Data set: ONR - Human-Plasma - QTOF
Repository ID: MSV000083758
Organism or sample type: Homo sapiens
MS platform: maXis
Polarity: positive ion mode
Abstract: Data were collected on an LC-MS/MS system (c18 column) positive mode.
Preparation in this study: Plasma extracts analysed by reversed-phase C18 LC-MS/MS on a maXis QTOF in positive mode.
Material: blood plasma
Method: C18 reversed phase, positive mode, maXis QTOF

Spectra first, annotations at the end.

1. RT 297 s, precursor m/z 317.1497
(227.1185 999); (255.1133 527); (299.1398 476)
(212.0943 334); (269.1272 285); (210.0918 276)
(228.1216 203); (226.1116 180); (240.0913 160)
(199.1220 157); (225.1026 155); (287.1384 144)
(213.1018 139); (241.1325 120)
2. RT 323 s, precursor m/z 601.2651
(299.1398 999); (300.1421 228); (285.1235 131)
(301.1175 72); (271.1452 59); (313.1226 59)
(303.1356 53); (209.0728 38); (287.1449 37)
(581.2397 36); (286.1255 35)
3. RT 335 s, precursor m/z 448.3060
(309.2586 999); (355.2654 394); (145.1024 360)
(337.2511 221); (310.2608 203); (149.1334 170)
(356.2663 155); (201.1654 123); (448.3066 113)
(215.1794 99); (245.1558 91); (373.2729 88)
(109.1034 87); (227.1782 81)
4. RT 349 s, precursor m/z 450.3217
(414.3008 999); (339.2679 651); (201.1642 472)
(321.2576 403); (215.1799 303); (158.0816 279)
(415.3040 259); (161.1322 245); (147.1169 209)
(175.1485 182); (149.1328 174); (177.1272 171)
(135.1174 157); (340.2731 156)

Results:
1 (317.1497): C17H21N2O4+; most likely C17H20N2O4 as [M+H]+. No structure assigned.
Peak formulas, by exact mass: 210.0918 C14H12NO+; 212.0943 C13H12N2O+•; 213.1018 C13H13N2O+; 225.1026 C14H13N2O+ (loss of C3H8O3); 227.1185 C14H15N2O+ (loss of C3H6O3); 255.1133 C15H15N2O2+ (loss of C2H6O2); 287.1384 C16H19N2O3+ (loss of CH2O); 299.1398 C17H19N2O3+ (loss of H2O)
2 (601.2651): C33H37N4O7+; most likely C33H36N4O7 as [M+H]+. No structure assigned.
Peak formulas, by exact mass: 271.1452 C16H19N2O2+; 285.1235 C16H17N2O3+; 299.1398 C17H19N2O3+; 313.1226 C22H17O2+
3 (448.3060): Unassigned.
4 (450.3217): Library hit: Glycoursodeoxycholic acid; C26H43NO5; [M+H]+; CC(CCC(=O)NCC(=O)O)C1CCC2C3C(O)CC4CC(O)CCC4(C)C3CCC12C. The spectrum does not separate it from glycodeoxycholic acid (CC(CCC(=O)NCC(=O)O)C1CCC2C3CCC4CC(O)CCC4(C)C3CC(O)C12C).
Peak formulas, by exact mass: 135.1174 C10H15+; 147.1169 C11H15+; 149.1328 C11H17+; 158.0816 C7H12NO3+; 161.1322 C12H17+; 175.1485 C13H19+; 177.1272 C12H17O+; 201.1642 C15H21+; 215.1799 C16H23+; 321.2576 C24H33+; 339.2679 C24H35O+; 414.3008 C26H40NO3+ (loss of 2 H2O)
